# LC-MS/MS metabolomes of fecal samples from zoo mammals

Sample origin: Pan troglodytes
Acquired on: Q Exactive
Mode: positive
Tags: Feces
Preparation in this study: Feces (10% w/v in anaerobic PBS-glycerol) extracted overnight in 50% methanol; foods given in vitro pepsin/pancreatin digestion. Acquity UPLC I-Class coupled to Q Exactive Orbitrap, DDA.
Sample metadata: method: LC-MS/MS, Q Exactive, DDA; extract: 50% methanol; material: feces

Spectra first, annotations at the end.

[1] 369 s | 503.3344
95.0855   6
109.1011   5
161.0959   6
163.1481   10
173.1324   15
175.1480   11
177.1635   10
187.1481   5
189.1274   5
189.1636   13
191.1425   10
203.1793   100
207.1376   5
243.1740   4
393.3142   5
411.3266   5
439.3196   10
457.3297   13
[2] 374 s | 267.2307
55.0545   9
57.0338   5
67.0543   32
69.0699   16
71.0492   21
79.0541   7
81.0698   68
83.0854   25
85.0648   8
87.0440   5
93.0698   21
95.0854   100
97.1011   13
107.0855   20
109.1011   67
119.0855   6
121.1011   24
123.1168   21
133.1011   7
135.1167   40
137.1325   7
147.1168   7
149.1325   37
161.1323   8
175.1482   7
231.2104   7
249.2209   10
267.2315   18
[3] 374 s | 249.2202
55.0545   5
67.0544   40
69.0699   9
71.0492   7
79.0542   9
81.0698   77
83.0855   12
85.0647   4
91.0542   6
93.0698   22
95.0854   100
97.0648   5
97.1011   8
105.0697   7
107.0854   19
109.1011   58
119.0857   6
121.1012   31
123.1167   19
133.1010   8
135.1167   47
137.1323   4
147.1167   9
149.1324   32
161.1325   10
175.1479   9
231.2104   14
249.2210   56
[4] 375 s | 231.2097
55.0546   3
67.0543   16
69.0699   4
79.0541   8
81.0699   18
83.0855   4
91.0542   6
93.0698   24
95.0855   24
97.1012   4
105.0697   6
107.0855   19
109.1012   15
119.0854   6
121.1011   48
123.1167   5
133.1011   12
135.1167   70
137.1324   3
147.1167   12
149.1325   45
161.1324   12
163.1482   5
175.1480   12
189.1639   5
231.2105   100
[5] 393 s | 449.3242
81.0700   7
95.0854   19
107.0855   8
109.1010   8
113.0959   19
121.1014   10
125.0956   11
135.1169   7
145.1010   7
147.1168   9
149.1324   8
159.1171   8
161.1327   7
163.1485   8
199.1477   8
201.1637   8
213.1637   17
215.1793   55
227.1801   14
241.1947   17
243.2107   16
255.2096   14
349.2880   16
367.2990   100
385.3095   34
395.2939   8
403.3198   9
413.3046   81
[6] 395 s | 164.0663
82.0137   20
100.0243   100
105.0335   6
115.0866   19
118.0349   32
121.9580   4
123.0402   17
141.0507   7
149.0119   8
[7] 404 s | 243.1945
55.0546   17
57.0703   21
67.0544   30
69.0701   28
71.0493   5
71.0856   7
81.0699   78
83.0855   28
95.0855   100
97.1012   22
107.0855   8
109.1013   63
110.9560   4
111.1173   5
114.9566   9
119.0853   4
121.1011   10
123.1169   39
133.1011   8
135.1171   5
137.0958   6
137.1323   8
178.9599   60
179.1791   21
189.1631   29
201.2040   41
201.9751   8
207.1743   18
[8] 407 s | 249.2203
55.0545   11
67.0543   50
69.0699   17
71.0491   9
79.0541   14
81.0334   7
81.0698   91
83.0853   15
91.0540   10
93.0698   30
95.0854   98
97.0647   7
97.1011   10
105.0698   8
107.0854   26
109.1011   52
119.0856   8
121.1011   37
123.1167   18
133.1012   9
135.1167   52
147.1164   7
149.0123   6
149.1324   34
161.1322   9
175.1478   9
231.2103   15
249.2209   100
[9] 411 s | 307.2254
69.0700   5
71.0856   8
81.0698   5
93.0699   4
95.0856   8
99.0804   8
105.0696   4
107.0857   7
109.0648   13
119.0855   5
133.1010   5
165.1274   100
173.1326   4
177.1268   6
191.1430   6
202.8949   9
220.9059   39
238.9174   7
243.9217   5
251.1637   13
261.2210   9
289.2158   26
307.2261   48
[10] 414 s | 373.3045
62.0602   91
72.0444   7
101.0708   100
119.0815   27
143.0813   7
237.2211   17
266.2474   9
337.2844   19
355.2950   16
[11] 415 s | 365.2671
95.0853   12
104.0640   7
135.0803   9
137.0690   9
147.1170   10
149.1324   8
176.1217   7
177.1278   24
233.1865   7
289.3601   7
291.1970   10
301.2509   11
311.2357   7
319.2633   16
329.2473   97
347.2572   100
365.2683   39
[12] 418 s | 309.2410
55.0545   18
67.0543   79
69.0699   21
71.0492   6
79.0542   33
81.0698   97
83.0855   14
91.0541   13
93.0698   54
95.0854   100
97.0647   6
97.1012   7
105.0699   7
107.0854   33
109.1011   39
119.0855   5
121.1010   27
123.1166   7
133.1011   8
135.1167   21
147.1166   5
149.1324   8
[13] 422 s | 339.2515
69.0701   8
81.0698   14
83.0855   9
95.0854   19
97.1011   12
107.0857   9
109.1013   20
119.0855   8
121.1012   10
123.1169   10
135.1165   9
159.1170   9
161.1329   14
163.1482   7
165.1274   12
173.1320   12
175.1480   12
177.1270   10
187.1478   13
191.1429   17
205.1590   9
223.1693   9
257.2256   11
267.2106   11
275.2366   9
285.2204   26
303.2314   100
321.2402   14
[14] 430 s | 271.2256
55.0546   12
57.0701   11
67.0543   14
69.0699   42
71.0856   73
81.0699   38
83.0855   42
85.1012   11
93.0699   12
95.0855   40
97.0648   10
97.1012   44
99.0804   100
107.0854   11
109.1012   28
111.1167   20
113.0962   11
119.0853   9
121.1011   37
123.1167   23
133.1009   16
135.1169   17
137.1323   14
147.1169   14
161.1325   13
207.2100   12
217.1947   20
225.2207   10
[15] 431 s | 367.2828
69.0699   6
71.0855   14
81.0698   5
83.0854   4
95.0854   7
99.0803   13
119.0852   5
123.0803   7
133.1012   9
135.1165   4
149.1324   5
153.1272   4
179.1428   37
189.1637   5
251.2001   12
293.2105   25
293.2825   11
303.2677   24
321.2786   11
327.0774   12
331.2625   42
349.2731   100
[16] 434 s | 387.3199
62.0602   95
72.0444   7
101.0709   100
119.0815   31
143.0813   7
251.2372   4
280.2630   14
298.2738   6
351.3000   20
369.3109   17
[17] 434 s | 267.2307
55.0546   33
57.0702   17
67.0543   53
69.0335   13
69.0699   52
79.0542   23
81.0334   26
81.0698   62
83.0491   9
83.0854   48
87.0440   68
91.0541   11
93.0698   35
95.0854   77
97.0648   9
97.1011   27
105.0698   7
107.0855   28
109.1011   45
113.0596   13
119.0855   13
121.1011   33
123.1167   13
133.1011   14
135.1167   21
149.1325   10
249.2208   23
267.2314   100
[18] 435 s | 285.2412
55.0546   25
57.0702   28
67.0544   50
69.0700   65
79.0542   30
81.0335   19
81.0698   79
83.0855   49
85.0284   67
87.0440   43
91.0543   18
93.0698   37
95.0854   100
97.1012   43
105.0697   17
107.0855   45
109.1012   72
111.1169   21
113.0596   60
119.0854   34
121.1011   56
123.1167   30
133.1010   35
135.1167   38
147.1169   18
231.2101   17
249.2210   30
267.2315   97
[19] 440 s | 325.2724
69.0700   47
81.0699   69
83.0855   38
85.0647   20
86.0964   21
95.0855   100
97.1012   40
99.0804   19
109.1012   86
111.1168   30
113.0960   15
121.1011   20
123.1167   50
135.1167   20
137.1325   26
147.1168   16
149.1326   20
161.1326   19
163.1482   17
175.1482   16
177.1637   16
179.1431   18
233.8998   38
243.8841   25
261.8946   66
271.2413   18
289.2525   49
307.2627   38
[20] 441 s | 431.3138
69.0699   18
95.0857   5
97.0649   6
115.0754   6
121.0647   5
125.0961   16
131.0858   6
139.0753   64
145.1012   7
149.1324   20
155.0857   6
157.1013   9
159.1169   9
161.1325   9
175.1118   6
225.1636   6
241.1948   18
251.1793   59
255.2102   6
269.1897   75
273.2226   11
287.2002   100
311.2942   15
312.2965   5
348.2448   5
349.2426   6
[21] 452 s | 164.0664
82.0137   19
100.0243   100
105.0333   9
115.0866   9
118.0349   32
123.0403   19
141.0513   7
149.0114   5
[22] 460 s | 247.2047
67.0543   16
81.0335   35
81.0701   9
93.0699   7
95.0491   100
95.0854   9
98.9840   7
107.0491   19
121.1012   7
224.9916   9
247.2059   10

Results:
1 (503.3344): Ion formula C30H47O6+; adduct and structure open. Likely class: Prenol lipids.
2 (267.2307): Main product ions: 149.1325 C11H17+, 135.1167 C10H15+, 109.1011 C8H13+, 95.0854 C7H11+, 81.0698 C6H9+, 67.0543 C5H7+. Ion formula C17H31O2+; adduct and structure open.
3 (249.2202): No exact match. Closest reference: FA 16:1 ([M+H-H2O]+ 237.2213), shifted by +12.0000 (+C). Ion formula C17H29O+. Treat the relationship as a lead only.
4 (231.2097): Ion formula C17H27+; adduct and structure open.
5 (449.3242): Fragment formulas: 413.3046 C27H41O3+, 367.2990 C26H39O+, 215.1793 C16H23+. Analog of 12-Ketolithocholic acid (CC(CCC(=O)O)C1CCC2C3CCC4CC(O)CCC4(C)C3CC(=O)C12C); mass difference +58.0419, +C3H6O. So [M+H]+ of C27H44O5. The link is tentative.
6 (164.0663): Unassigned.
7 (243.1945): C14H27O3+; most likely C14H26O3 as [M+H]+. No structure assigned.
Possible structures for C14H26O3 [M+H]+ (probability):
13-keto myristic acid, CC(=O)CCCCCCCCCCCC(=O)O: 0.10
something else: 0.90
8 (249.2203): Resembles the [M+H-H2O]+ spectrum of FA 16:1 (m/z 237.2213); the precursor differs by +C. Ion formula C17H29O+.
9 (307.2254): Ion formula C19H31O3+; adduct and structure open.
10 (373.3045): C20H41N2O4+; most likely C20H40N2O4 as [M+H]+. No structure assigned. Likely class: Carboxylic acids and derivatives.
Possible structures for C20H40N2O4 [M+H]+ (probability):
CCCCCCCCCCCCCC(O)CC(=O)NCC(=O)NCCO (in silico): 0.20
something else: 0.80
11 (365.2671): Ion formula C22H37O4+; adduct and structure open.
12 (309.2410): Ion formula C19H33O3+; adduct and structure open.
13 (339.2515): Ion formula C20H35O4+; adduct and structure open.
14 (271.2256): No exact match. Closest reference: FA 18:1;O2 ([M+H-H2O]+ 297.2424), shifted by -26.0157 (-C2H2). That gives C16H31O3+. The formula is firmer than the structure.
15 (367.2828): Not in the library, but it fragments like FA 18:2;O offset by +70.0419 = +C4H6O. Likely C22H38O4, observed as [M+H]+. Treat the relationship as a lead only.
16 (387.3199): C21H43N2O4+; most likely C21H42N2O4 as [M+H]+. No structure assigned. Likely class: Carboxylic acids and derivatives.
17 (267.2307): Fragment formulas: 95.0854 C7H11+, 87.0440 C4H7O2+, 81.0698 C6H9+, 67.0543 C5H7+. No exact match. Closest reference: FA 18:1 ([M+H-H2O]+ 265.2526), shifted by +1.9793 (+O -CH2). That gives C17H31O2+. The scaffold is a hypothesis. Co-elutes with 18, which gives this ion as a fragment: possibly formed in the source.
18 (285.2412): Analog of FA 18:1; mass difference +1.9793, +O -CH2. So [M+H]+ of C17H32O3. The formula is firmer than the structure.
19 (325.2724): Level 4: C20H37O3+.
20 (431.3138): Formula C27H42O4, ion [M+H]+. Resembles Ruscogenin (CC1CCC2(OC1)OC1CC3C4CC=C5CC(O)CC(O)C5(C)C4CCC3(C)C1C2C) but not peak for peak; possibly an isomer. Class: Prenol lipids.
21 (164.0664): Unassigned.
22 (247.2047): Peaks explained: 95.0491 C6H7O+, 81.0335 C5H5O+. Ion formula C17H27O+; adduct and structure open.
Possible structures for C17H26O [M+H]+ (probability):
Isoavocadienofuran, C=CCCCCCCCCC=CCc1ccco1: 0.34
something else: 0.66
